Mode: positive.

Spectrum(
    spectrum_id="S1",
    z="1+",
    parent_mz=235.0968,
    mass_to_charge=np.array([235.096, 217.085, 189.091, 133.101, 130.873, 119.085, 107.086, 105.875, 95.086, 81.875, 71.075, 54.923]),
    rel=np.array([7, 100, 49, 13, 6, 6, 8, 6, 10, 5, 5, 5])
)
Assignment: C13H15O4+; most likely C13H14O4 as [M+H]+. No structure assigned. Confidence 0.92. Retention 66.6 min.
Annotated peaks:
- 235.096 precursor
- 217.085 C13H13O3+
- 189.091 C12H13O2+
- 133.101 C10H13+
- 119.085 C9H11+
- 107.086 C8H11+
- 95.086 C7H11+

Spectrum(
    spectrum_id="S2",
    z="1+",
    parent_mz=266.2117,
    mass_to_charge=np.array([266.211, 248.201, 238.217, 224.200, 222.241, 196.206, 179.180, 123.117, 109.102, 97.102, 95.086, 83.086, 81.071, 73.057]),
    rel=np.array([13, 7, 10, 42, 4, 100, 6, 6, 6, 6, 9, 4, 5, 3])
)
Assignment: Ion formula C16H28NO2+; adduct and structure open. Confidence 0.93. Retention 66.4 min.
Annotated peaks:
- 266.211 precursor
- 248.201 C16H26NO+
- 238.217 C15H28NO+
- 224.200 C14H26NO+
- 196.206 C13H26N+
- 179.180 C13H23+
- 123.117 C9H15+
- 109.102 C8H13+
- 97.102 C7H13+
- 95.086 C7H11+
- 83.086 C6H11+
- 81.071 C6H9+

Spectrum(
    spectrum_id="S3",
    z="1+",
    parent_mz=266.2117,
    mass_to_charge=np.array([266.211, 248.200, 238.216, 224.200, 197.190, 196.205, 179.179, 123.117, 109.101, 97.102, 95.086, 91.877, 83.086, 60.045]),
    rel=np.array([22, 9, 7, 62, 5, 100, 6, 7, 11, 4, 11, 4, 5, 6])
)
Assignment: Ion formula C16H28NO2+; adduct and structure open. Confidence 0.93. Retention 66.5 min.
Annotated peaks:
- 266.211 precursor
- 248.200 C16H26NO+
- 238.216 C15H28NO+
- 224.200 C14H26NO+
- 197.190 C13H25O+
- 196.205 C13H26N+
- 179.179 C13H23+
- 123.117 C9H15+
- 109.101 C8H13+
- 97.102 C7H13+
- 95.086 C7H11+
- 83.086 C6H11+
- 60.045 C2H6NO+

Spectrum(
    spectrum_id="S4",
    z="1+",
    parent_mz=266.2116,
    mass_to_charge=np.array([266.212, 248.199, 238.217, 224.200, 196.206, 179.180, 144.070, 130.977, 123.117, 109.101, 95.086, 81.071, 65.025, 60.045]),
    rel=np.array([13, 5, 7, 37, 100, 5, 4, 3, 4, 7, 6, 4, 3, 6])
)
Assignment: Ion formula C16H28NO2+; adduct and structure open. Confidence 0.93. Retention 66.5 min.
Annotated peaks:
- 266.212 precursor
- 248.199 C16H26NO+
- 238.217 C15H28NO+
- 224.200 C14H26NO+
- 196.206 C13H26N+
- 179.180 C13H23+
- 123.117 C9H15+
- 109.101 C8H13+
- 95.086 C7H11+
- 60.045 C2H6NO+

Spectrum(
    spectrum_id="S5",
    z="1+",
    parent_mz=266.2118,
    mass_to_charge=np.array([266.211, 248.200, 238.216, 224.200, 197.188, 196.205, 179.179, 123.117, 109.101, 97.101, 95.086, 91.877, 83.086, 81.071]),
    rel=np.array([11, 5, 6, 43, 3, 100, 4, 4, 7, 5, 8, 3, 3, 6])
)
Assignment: Ion formula C16H28NO2+; adduct and structure open. Confidence 0.93. Retention 66.3 min.
Annotated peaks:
- 266.211 precursor
- 248.200 C16H26NO+
- 238.216 C15H28NO+
- 224.200 C14H26NO+
- 196.205 C13H26N+
- 179.179 C13H23+
- 109.101 C8H13+
- 97.101 C7H13+
- 95.086 C7H11+
- 81.071 C6H9+

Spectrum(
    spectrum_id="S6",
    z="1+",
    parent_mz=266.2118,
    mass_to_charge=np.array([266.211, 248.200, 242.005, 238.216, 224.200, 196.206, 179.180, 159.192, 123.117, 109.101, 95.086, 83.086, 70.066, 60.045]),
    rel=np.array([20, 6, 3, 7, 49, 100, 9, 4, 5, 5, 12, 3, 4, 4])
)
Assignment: Ion formula C16H28NO2+; adduct and structure open. Confidence 0.93. Retention 66.6 min.
Annotated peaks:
- 266.211 precursor
- 248.200 C16H26NO+
- 238.216 C15H28NO+
- 224.200 C14H26NO+
- 196.206 C13H26N+
- 179.180 C13H23+
- 123.117 C9H15+
- 109.101 C8H13+
- 95.086 C7H11+

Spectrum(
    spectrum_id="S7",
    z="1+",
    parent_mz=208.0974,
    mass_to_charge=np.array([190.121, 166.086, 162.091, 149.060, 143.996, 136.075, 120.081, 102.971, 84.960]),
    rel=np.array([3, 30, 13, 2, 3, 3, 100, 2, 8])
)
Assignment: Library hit: N-acetylphenylalanine; C11H13NO3; [M+H]+; CC(=O)NC(Cc1ccccc1)C(=O)O. Retention 66.7 min.
Annotated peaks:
- 166.086 C9H12NO2+
- 162.091 C10H12NO+
- 149.060 C9H9O2+
- 120.081 C8H10N+ phenylalanine immonium

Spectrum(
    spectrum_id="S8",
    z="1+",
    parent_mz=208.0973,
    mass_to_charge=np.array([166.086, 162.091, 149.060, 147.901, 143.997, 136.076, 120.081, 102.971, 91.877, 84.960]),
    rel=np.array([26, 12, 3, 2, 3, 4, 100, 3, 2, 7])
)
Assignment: C11H13NO3, seen as [M+H]+. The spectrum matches N-acetylphenylalanine, CC(=O)NC(Cc1ccccc1)C(=O)O (MSI level 2). (Carboxylic acids and derivatives). Retention 66.5 min.
Annotated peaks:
- 166.086 C9H12NO2+
- 162.091 C10H12NO+
- 149.060 C9H9O2+
- 120.081 C8H10N+ phenylalanine immonium

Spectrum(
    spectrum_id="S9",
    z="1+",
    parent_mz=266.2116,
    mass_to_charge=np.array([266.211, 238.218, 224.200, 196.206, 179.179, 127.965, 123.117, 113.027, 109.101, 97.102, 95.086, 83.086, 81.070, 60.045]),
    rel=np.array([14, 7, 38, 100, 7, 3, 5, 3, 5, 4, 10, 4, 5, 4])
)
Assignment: Ion formula C16H28NO2+; adduct and structure open. Confidence 0.93. Retention 66.4 min.
Annotated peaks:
- 266.211 precursor
- 238.218 C15H28NO+
- 224.200 C14H26NO+
- 196.206 C13H26N+
- 179.179 C13H23+
- 123.117 C9H15+
- 109.101 C8H13+
- 95.086 C7H11+
- 81.070 C6H9+
- 60.045 C2H6NO+

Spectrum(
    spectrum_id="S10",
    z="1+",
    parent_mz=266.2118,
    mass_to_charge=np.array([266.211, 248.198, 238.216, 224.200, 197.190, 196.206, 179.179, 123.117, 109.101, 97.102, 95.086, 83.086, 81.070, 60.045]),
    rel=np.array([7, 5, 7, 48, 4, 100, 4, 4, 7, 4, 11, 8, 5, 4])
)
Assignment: Ion formula C16H28NO2+; adduct and structure open. Confidence 0.93. Retention 66.2 min.
Annotated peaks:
- 266.211 precursor
- 238.216 C15H28NO+
- 224.200 C14H26NO+
- 197.190 C13H25O+
- 196.206 C13H26N+
- 179.179 C13H23+
- 123.117 C9H15+
- 109.101 C8H13+
- 95.086 C7H11+
- 83.086 C6H11+
- 81.070 C6H9+
- 60.045 C2H6NO+

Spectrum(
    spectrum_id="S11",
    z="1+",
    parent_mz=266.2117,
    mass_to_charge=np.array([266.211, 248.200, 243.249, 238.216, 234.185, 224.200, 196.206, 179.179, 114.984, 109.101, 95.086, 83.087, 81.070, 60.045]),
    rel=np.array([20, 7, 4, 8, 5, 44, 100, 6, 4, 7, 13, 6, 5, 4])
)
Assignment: Ion formula C16H28NO2+; adduct and structure open. Confidence 0.93. Retention 66.5 min.
Annotated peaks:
- 266.211 precursor
- 248.200 C16H26NO+
- 238.216 C15H28NO+
- 234.185 C15H24NO+
- 224.200 C14H26NO+
- 196.206 C13H26N+
- 179.179 C13H23+
- 109.101 C8H13+
- 95.086 C7H11+
- 83.087 C6H11+
- 81.070 C6H9+
- 60.045 C2H6NO+

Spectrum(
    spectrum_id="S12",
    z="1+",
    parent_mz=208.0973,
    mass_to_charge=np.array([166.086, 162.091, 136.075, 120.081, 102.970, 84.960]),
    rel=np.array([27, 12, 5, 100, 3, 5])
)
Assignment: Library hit: N-acetylphenylalanine; C11H13NO3; [M+H]+; C(c1ccccc1)C(NC(C)=O)C(=O)O. Retention 66.3 min.
Annotated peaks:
- 166.086 C9H12NO2+
- 162.091 C10H12NO+
- 120.081 C8H10N+ phenylalanine immonium

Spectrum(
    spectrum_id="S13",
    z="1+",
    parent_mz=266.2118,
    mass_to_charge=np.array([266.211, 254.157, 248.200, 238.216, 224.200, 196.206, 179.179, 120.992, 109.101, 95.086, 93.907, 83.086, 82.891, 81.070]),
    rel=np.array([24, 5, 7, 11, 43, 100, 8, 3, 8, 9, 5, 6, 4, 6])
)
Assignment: Ion formula C16H28NO2+; adduct and structure open. Confidence 0.93. Retention 66.6 min.
Annotated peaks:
- 266.211 precursor
- 248.200 C16H26NO+
- 238.216 C15H28NO+
- 224.200 C14H26NO+
- 196.206 C13H26N+
- 179.179 C13H23+
- 109.101 C8H13+
- 95.086 C7H11+
- 83.086 C6H11+
- 81.070 C6H9+

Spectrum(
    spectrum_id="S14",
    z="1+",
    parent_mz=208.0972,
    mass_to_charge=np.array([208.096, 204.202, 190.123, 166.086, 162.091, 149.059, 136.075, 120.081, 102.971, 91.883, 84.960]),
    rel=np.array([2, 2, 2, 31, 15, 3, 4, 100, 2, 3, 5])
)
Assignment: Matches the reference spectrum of N-acetylphenylalanine. Formula C11H13NO3, ion [M+H]+, structure CC(=O)NC(Cc1ccccc1)C(=O)O. Class: Organic acids and derivatives > Carboxylic acids and derivatives. Retention 66.5 min.
Annotated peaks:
- 208.096 precursor
- 166.086 C9H12NO2+
- 162.091 C10H12NO+
- 149.059 C9H9O2+
- 120.081 C8H10N+ phenylalanine immonium

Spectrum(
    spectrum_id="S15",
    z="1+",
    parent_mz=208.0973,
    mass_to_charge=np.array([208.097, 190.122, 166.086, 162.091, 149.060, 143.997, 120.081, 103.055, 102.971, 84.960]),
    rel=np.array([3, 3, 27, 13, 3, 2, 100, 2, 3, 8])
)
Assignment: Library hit: N-acetylphenylalanine; C11H13NO3; [M+H]+; C(=O)(O)C(Cc1ccccc1)NC(C)=O. Retention 66.5 min.
Annotated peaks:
- 208.097 precursor
- 166.086 C9H12NO2+
- 162.091 C10H12NO+
- 149.060 C9H9O2+
- 120.081 C8H10N+ phenylalanine immonium
- 103.055 C8H7+

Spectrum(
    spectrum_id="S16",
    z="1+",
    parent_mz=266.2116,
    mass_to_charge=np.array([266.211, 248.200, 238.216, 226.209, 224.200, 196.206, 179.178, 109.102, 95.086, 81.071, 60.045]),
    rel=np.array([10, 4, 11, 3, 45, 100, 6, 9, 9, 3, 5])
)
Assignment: Ion formula C16H28NO2+; adduct and structure open. Confidence 0.93. Retention 66.4 min.
Annotated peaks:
- 266.211 precursor
- 238.216 C15H28NO+
- 224.200 C14H26NO+
- 196.206 C13H26N+
- 179.178 C13H23+
- 109.102 C8H13+
- 95.086 C7H11+
- 60.045 C2H6NO+

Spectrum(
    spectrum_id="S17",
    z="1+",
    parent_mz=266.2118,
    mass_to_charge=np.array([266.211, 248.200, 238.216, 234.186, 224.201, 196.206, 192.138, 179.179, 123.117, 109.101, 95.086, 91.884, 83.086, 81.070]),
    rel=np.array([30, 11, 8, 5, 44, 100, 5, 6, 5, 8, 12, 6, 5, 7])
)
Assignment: Ion formula C16H28NO2+; adduct and structure open. Confidence 0.93. Retention 66.7 min.
Annotated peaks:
- 266.211 precursor
- 248.200 C16H26NO+
- 238.216 C15H28NO+
- 234.186 C15H24NO+
- 224.201 C14H26NO+
- 196.206 C13H26N+
- 192.138 C12H18NO+
- 179.179 C13H23+
- 123.117 C9H15+
- 109.101 C8H13+
- 95.086 C7H11+
- 83.086 C6H11+
- 81.070 C6H9+

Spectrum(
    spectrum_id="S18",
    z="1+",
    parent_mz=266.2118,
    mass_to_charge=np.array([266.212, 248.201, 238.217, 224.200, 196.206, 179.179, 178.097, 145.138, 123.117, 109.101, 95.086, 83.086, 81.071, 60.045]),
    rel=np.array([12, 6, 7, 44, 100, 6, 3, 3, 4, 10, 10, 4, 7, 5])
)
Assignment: Ion formula C16H28NO2+; adduct and structure open. Confidence 0.93. Retention 66.2 min.
Annotated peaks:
- 266.212 precursor
- 248.201 C16H26NO+
- 238.217 C15H28NO+
- 224.200 C14H26NO+
- 196.206 C13H26N+
- 179.179 C13H23+
- 123.117 C9H15+
- 109.101 C8H13+
- 95.086 C7H11+
- 83.086 C6H11+
- 81.071 C6H9+
- 60.045 C2H6NO+

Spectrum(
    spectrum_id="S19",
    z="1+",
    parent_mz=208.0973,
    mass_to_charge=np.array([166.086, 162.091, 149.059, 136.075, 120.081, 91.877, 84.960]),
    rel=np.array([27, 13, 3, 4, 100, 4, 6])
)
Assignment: [M+H]+ of N-acetylphenylalanine (C11H13NO3); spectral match. CC(=O)NC(Cc1ccccc1)C(=O)O. Retention 66.6 min.
Annotated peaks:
- 166.086 C9H12NO2+
- 162.091 C10H12NO+
- 149.059 C9H9O2+
- 120.081 C8H10N+ phenylalanine immonium

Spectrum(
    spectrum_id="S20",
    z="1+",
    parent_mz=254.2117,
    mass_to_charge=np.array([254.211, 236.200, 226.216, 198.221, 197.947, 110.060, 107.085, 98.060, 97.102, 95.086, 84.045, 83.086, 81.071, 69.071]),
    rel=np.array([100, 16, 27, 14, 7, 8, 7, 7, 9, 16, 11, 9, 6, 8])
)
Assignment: Ion formula C15H28NO2+; adduct and structure open. Confidence 1.00. Retention 66.2 min.
Annotated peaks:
- 254.211 precursor
- 236.200 C15H26NO+
- 226.216 C14H28NO+
- 198.221 C13H28N+
- 110.060 C6H8NO+
- 107.085 C8H11+
- 98.060 C5H8NO+
- 97.102 C7H13+
- 95.086 C7H11+
- 84.045 C4H6NO+
- 83.086 C6H11+
- 81.071 C6H9+
- 69.071 C5H9+

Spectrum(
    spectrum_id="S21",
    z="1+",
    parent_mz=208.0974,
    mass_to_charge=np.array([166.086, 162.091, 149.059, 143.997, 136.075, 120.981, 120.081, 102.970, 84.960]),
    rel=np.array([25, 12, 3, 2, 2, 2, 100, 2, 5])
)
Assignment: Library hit: N-acetylphenylalanine; C11H13NO3; [M+H]+; O=C(C)NC(Cc1ccccc1)C(=O)O. (Organic acids and derivatives > Carboxylic acids and derivatives). Retention 66.3 min.
Annotated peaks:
- 166.086 C9H12NO2+
- 162.091 C10H12NO+
- 149.059 C9H9O2+
- 120.081 C8H10N+ phenylalanine immonium

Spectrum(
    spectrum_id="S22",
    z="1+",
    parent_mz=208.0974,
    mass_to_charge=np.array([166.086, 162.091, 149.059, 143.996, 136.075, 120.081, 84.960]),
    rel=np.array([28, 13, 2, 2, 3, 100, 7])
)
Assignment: [M+H]+ of N-acetylphenylalanine (C11H13NO3); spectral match. c1cccc(CC(NC(C)=O)C(=O)O)c1. Retention 66.6 min.
Annotated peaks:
- 166.086 C9H12NO2+
- 162.091 C10H12NO+
- 149.059 C9H9O2+
- 120.081 C8H10N+ phenylalanine immonium

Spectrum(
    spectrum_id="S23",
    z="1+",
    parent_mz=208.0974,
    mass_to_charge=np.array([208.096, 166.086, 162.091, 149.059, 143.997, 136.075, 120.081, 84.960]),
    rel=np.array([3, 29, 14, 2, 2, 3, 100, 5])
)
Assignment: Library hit: N-acetylphenylalanine; C11H13NO3; [M+H]+; CC(=O)NC(Cc1ccccc1)C(=O)O. Class: Organic acids and derivatives > Carboxylic acids and derivatives. Retention 66.4 min.
Annotated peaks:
- 208.096 precursor
- 166.086 C9H12NO2+
- 162.091 C10H12NO+
- 149.059 C9H9O2+
- 120.081 C8H10N+ phenylalanine immonium

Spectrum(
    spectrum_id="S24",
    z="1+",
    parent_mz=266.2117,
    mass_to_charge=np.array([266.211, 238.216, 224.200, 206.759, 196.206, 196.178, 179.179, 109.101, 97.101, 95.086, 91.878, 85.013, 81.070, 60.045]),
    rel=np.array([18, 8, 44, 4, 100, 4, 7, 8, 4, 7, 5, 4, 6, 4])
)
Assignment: Ion formula C16H28NO2+; adduct and structure open. Confidence 0.93. Retention 66.5 min.
Annotated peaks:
- 266.211 precursor
- 238.216 C15H28NO+
- 224.200 C14H26NO+
- 196.206 C13H26N+
- 179.179 C13H23+
- 109.101 C8H13+
- 95.086 C7H11+
- 81.070 C6H9+
- 60.045 C2H6NO+

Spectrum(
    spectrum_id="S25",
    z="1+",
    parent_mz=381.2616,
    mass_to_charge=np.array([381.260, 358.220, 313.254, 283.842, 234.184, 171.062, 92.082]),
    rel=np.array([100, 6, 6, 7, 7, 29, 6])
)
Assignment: Not annotated. Retention 66.6 min.

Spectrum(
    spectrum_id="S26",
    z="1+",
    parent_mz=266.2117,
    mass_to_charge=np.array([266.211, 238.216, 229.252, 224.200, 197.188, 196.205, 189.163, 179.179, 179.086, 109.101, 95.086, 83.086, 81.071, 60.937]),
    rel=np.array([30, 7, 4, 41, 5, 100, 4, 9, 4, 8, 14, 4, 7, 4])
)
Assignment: Ion formula C16H28NO2+; adduct and structure open. Confidence 0.93. Retention 66.6 min.
Annotated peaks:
- 266.211 precursor
- 238.216 C15H28NO+
- 224.200 C14H26NO+
- 197.188 C13H25O+
- 196.205 C13H26N+
- 189.163 C14H21+
- 179.179 C13H23+
- 109.101 C8H13+
- 95.086 C7H11+
- 83.086 C6H11+
- 81.071 C6H9+

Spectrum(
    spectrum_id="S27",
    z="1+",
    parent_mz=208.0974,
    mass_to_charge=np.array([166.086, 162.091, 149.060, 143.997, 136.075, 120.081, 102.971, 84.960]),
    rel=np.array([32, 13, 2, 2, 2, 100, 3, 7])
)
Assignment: Neutral formula C11H13NO3 ([M+H]+); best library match N-acetylphenylalanine, SMILES CC(=O)NC(Cc1ccccc1)C(=O)O. (Organic acids and derivatives / Carboxylic acids and derivatives). Retention 66.2 min.
Annotated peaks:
- 166.086 C9H12NO2+
- 162.091 C10H12NO+
- 149.060 C9H9O2+
- 120.081 C8H10N+ phenylalanine immonium

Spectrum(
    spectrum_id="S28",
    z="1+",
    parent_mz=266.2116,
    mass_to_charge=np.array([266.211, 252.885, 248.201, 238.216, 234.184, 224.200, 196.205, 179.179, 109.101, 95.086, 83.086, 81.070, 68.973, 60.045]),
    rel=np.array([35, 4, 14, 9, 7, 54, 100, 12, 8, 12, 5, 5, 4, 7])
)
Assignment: Ion formula C16H28NO2+; adduct and structure open. Confidence 0.93. Retention 66.6 min.
Annotated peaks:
- 266.211 precursor
- 248.201 C16H26NO+
- 238.216 C15H28NO+
- 234.184 C15H24NO+
- 224.200 C14H26NO+
- 196.205 C13H26N+
- 179.179 C13H23+
- 109.101 C8H13+
- 95.086 C7H11+
- 83.086 C6H11+
- 81.070 C6H9+
- 60.045 C2H6NO+

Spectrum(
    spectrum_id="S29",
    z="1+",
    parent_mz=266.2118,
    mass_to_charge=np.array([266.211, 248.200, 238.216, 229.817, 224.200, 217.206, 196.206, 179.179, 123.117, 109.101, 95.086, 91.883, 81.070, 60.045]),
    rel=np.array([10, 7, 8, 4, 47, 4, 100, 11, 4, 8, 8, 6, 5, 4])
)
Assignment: Ion formula C16H28NO2+; adduct and structure open. Confidence 0.93. Retention 66.3 min.
Annotated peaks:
- 266.211 precursor
- 248.200 C16H26NO+
- 238.216 C15H28NO+
- 224.200 C14H26NO+
- 196.206 C13H26N+
- 179.179 C13H23+
- 123.117 C9H15+
- 109.101 C8H13+
- 95.086 C7H11+
- 81.070 C6H9+
- 60.045 C2H6NO+

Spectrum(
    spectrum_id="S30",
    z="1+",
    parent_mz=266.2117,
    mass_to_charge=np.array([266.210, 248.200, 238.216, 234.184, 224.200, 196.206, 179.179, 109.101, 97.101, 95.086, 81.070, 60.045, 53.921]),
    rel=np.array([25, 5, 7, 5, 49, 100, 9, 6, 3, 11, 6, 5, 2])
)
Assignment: Ion formula C16H28NO2+; adduct and structure open. Confidence 0.93. Retention 66.6 min.
Annotated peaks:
- 266.210 precursor
- 248.200 C16H26NO+
- 238.216 C15H28NO+
- 234.184 C15H24NO+
- 224.200 C14H26NO+
- 196.206 C13H26N+
- 179.179 C13H23+
- 109.101 C8H13+
- 95.086 C7H11+
- 81.070 C6H9+
- 60.045 C2H6NO+

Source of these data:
Source: Streptomyces coelicolor
Acquired on: Diones UltiMate 3000
Preparation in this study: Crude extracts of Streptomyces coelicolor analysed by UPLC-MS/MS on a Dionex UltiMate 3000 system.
Dataset: Streptomyces data August 2019
Tags: Streptomyces
